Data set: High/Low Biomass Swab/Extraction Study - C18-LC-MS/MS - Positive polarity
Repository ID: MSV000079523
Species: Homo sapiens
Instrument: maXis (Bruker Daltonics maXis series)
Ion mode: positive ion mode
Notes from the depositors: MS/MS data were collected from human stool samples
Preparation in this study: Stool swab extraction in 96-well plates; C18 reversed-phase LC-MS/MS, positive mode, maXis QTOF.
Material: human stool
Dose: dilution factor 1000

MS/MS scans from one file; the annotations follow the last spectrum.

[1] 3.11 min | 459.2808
87.0446; 14 "C4H7O2+"
89.0599; 46 "C4H9O2+"
90.0626; 9
103.0393; 7 "C4H7O3+"
117.0915; 4 "C6H13O2+"
131.0732; 4
133.0859; 100
134.0876; 7
175.0968; 4
177.1113; 29
185.9796; 4
195.1228; 6 "C8H19O5+"
212.0952; 4
214.9174; 5
216.9799; 4
221.1383; 9
239.1561; 6
242.9133; 4
252.0039; 4
278.8948; 4
325.9637; 4
327.2013; 6 "C14H31O8+"
342.9703; 4
369.8910; 4
373.9049; 4
375.2669; 4
419.1582; 4
459.2750; 6 "C20H43O11+ precursor"
[2] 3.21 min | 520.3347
87.0448; 8 "C4H7O2+"
89.0599; 47 "C4H9O2+"
90.0629; 3
117.0911; 2
131.0705; 6 "C6H11O3+"
133.0861; 100
134.0893; 9
161.1155; 2
175.0974; 4 "C8H15O4+"
177.1125; 36
178.1144; 5
219.1233; 2
221.1388; 14
222.1425; 2
223.1552; 2
239.1499; 3
265.1639; 5
271.1323; 4 "C17H19O3+"
283.1775; 4
309.1900; 5
327.2034; 3
371.2275; 3
415.2552; 3
459.2805; 4
503.3058; 25 "C22H47O12+ (NH3 lost)"
504.3075; 8
505.3069; 2
520.3295; 4 "C22H50NO12+ precursor"
[3] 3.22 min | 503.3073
87.0428; 11 "C4H7O2+"
89.0598; 59 "C4H9O2+"
90.0650; 5
91.0654; 3
103.0380; 3
103.0715; 3
118.0949; 3
131.0703; 5 "C6H11O3+"
133.0864; 100
134.0908; 5
147.1178; 4
157.1335; 3
160.1156; 3
175.0952; 3 "C8H15O4+"
177.1124; 22
178.1186; 5
209.1280; 3
215.1130; 3
221.1365; 3
222.1424; 4
265.1618; 3
273.1351; 3
316.9359; 3
327.2035; 4 "C14H31O8+"
327.8691; 3
341.2356; 7
388.8868; 3
503.3061; 4 "C22H47O12+ precursor"
[4] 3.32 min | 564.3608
87.0439; 6 "C4H7O2+"
89.0602; 44 "C4H9O2+"
90.0621; 5
131.0695; 5 "C6H11O3+"
133.0862; 100
134.0900; 10
175.0963; 6 "C8H15O4+"
177.1121; 35
178.1148; 4
219.1230; 2
221.1384; 18
222.1425; 3
223.1508; 2
265.1656; 9 "C12H25O6+"
283.1745; 2
293.1425; 2
309.1922; 3 "C14H29O7+"
327.1992; 2
353.2153; 3
371.2244; 4
397.2389; 2
415.2533; 2
459.2818; 2
503.3080; 5
504.3108; 2
547.3333; 30 "C24H51O13+ (NH3 lost)"
548.3346; 8
564.3550; 5 "C24H54NO13+ precursor"
[5] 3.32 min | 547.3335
87.0451; 8 "C4H7O2+"
89.0598; 50 "C4H9O2+"
90.0636; 3
103.0372; 5
113.0614; 6
117.0900; 9 "C6H13O2+"
131.0695; 11 "C6H11O3+"
133.0857; 100
134.0891; 12
135.0893; 4
172.0984; 3
173.0973; 3
175.0960; 6 "C8H15O4+"
177.1119; 28
177.1645; 3
178.1173; 5
194.0913; 3
221.1374; 3
224.0741; 3
268.1133; 5
324.0287; 3
328.8633; 4
350.1279; 3
361.2102; 3
401.8599; 3
408.4142; 4
498.5068; 3
547.3331; 5 "C24H51O13+ precursor"
[6] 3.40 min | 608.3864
87.0443; 6 "C4H7O2+"
89.0599; 36 "C4H9O2+"
90.0609; 2
117.0911; 3 "C6H13O2+"
131.0711; 9
133.0862; 100
134.0900; 15
161.1180; 2
175.0974; 9
177.1125; 39
178.1170; 6
179.1243; 2
219.1211; 5 "C10H19O5+"
221.1387; 16
222.1404; 2
223.1515; 2
265.1652; 7 "C12H25O6+"
267.1790; 3
309.1915; 6 "C14H29O7+"
353.2185; 3
397.2471; 3
415.2542; 2
441.2709; 2
547.3289; 4
591.3586; 31
592.3598; 11
593.3668; 4
608.3848; 10 "C26H58NO14+ precursor"
[7] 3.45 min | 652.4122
87.0431; 5 "C4H7O2+"
89.0597; 37 "C4H9O2+"
90.0643; 3
117.0915; 4 "C6H13O2+"
131.0700; 9 "C6H11O3+"
133.0863; 100
134.0899; 11
135.1019; 3 "C6H15O3+"
175.0970; 7 "C8H15O4+"
177.1123; 45
178.1148; 6
219.1192; 3
221.1384; 11
222.1422; 3
239.1495; 3
265.1645; 8
309.1915; 5 "C14H29O7+"
310.1968; 3
327.2003; 3
353.2194; 2 "C16H33O8+"
371.2293; 3
441.2731; 3
459.2822; 4
591.3561; 4
635.3824; 21
636.3862; 10 "C27H58NO15+ (CH4 lost)"
637.3852; 4
652.4104; 14 "C28H62NO15+ precursor"
[8] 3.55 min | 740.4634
87.0443; 22 "C4H7O2+"
89.0610; 49 "C4H9O2+"
117.0968; 17
133.0858; 100
134.0902; 22
135.0917; 8
175.0964; 10 "C8H15O4+"
177.1127; 46
178.1131; 17
221.1378; 16
222.1470; 9
265.1638; 26 "C12H25O6+"
296.1217; 8
309.1907; 30 "C14H29O7+"
354.2468; 9 "C16H36NO7+"
381.6952; 8
382.1109; 10
392.8171; 9
397.2431; 15 "C18H37O9+"
449.3716; 9
459.2785; 10 "C20H43O11+"
461.1806; 8
485.2951; 9
528.0725; 9
723.4326; 29 "C32H67O17+ (NH3 lost)"
724.4388; 29 "C31H66NO17+ (CH4 lost)"
725.4344; 9
740.4641; 27 "C32H70NO17+ precursor"
[9] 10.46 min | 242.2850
87.0471; 13
100.1108; 14 "C6H14N+"
112.0411; 9
112.0774; 8
120.0821; 8
123.0809; 8
128.1436; 11 "C8H18N+"
130.1603; 9 "C8H20N+"
135.0498; 7
142.0783; 7
142.1604; 77 "C9H20N+"
143.1630; 12
148.0870; 11
160.0904; 11
160.1130; 9
162.1013; 7
170.0895; 7
172.0944; 11
184.2050; 24 "C12H26N+ (C4H10 lost)"
185.1093; 10
185.2084; 9
186.2219; 29 "C12H28N+ (C4H8 lost)"
199.1076; 9
202.1272; 7
203.1327; 9
217.1295; 7
240.1236; 7
242.2841; 100 "C16H36N+ precursor"
[10] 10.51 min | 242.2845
77.0379; 6
86.0594; 6
86.0963; 7 "C5H12N+"
87.0461; 8
91.0578; 8
98.0941; 7
100.1132; 30 "C6H14N+"
110.0989; 7
129.0739; 7
130.1589; 15 "C8H20N+"
136.0615; 8
142.1591; 100 "C9H20N+"
143.0739; 6
143.1626; 19
146.0748; 6
153.0854; 8
156.1730; 7
159.0682; 6
163.1015; 8
174.1030; 6
184.2077; 14 "C12H26N+ (C4H10 lost)"
186.2210; 36 "C12H28N+ (C4H8 lost)"
187.1419; 7
187.2304; 8
197.1107; 9
199.0908; 7
203.1345; 6
242.2845; 58 "C16H36N+ precursor"
[11] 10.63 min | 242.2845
91.0558; 10
100.1124; 44 "C6H14N+"
101.1167; 8
108.0825; 8
112.0785; 10
115.0554; 8
118.9778; 8
122.0945; 11
130.1626; 18
134.0905; 8
142.1603; 100 "C9H20N+"
143.1624; 16
145.0757; 9
157.0585; 12
157.0859; 10
163.1004; 7
170.0736; 8
174.0556; 8
183.0756; 8
184.0812; 10
184.2067; 43 "C12H26N+ (C4H10 lost)"
186.2212; 33 "C12H28N+ (C4H8 lost)"
187.2251; 16
200.1143; 8
202.0943; 7
213.1199; 8
214.1272; 8
242.2834; 85 "C16H36N+ precursor"
[12] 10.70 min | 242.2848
91.0561; 9
100.1124; 12 "C6H14N+"
108.0354; 8
121.0888; 8
122.0803; 14
128.1476; 7
130.1604; 20 "C8H20N+"
142.1600; 100 "C9H20N+"
143.1636; 12
144.0532; 9
144.1678; 11
147.1163; 8
158.0816; 10
162.0982; 11
172.1004; 8
173.0976; 8
183.0986; 8
184.2071; 34 "C12H26N+ (C4H10 lost)"
185.0867; 7
185.1067; 7
186.1044; 7
186.2231; 49 "C12H28N+ (C4H8 lost)"
187.2220; 14
197.1000; 8
199.1034; 11
216.1176; 12
227.1142; 7
242.2854; 70 "C16H36N+ precursor"
[13] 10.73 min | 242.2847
86.0595; 6
100.1122; 40 "C6H14N+"
101.1139; 6
110.0740; 6
128.1467; 7
130.1590; 24 "C8H20N+"
142.1601; 100 "C9H20N+"
143.1613; 17
146.0956; 6
157.0824; 6
158.0916; 6
168.0640; 5
170.0739; 6
172.0951; 8
181.0892; 5
184.0856; 5
184.2078; 14 "C12H26N+ (C4H10 lost)"
186.2221; 26 "C12H28N+ (C4H8 lost)"
187.1231; 9
198.1170; 5
200.1312; 5
201.0914; 9
201.1332; 6
203.1092; 5
208.1034; 6
214.1113; 6
227.1208; 6
242.2842; 52 "C16H36N+ precursor"

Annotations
1 (459.2808): Ion formula C20H43O11+; adduct and structure open. Likely class: Organooxygen compounds.
2 (520.3347): [M+NH4]+ of C22H46O12. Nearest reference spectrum undecaethylene glycol, OCCOCCOCCOCCOCCOCCOCCOCCOCCOCCOCCO; the fit is partial, so an isomer is as likely. Compound class: Organic oxygen compounds > Organooxygen compounds.
3 (503.3073): Tentative: undecaethylene glycol (C22H46O12, [M+H]+), OCCOCCOCCOCCOCCOCCOCCOCCOCCOCCOCCO, or a close isomer. Belongs to Organic oxygen compounds > Organooxygen compounds. Possibly an in-source product of 2.
4 (564.3608): [M+NH4]+ of C24H50O13. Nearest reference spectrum dodecaethylene glycol, OCCOCCOCCOCCOCCOCCOCCOCCOCCOCCOCCOCCO; the fit is partial, so an isomer is as likely.
5 (547.3335): Ion formula C24H51O13+; adduct and structure open. Likely class: Organooxygen compounds. Confidence 0.98. Possibly an in-source product of 4.
6 (608.3864): Formula C26H54O14, ion [M+NH4]+. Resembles HO-PEG13-OH (OCCOCCOCCOCCOCCOCCOCCOCCOCCOCCOCCOCCOCCO) but not peak for peak; possibly an isomer.
7 (652.4122): Formula C28H58O15, ion [M+NH4]+. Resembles HO-PEG14-OH (OCCOCCOCCOCCOCCOCCOCCOCCOCCOCCOCCOCCOCCOCCO) but not peak for peak; possibly an isomer.
8 (740.4634): Ion formula C32H70NO17+; adduct and structure open. Likely class: Organooxygen compounds.
9 (242.2850): Ion formula C16H36N+; adduct and structure open. Likely class: Organonitrogen compounds. Confidence 0.99.
10 (242.2845): Ion formula C16H36N+; adduct and structure open. Likely class: Organonitrogen compounds. Confidence 0.99.
11 (242.2845): Ion formula C16H36N+; adduct and structure open. Likely class: Organonitrogen compounds. Confidence 0.99.
12 (242.2848): Ion formula C16H36N+; adduct and structure open. Likely class: Organonitrogen compounds. Confidence 0.99.
13 (242.2847): Ion formula C16H36N+; adduct and structure open. Likely class: Organonitrogen compounds. Confidence 0.99.
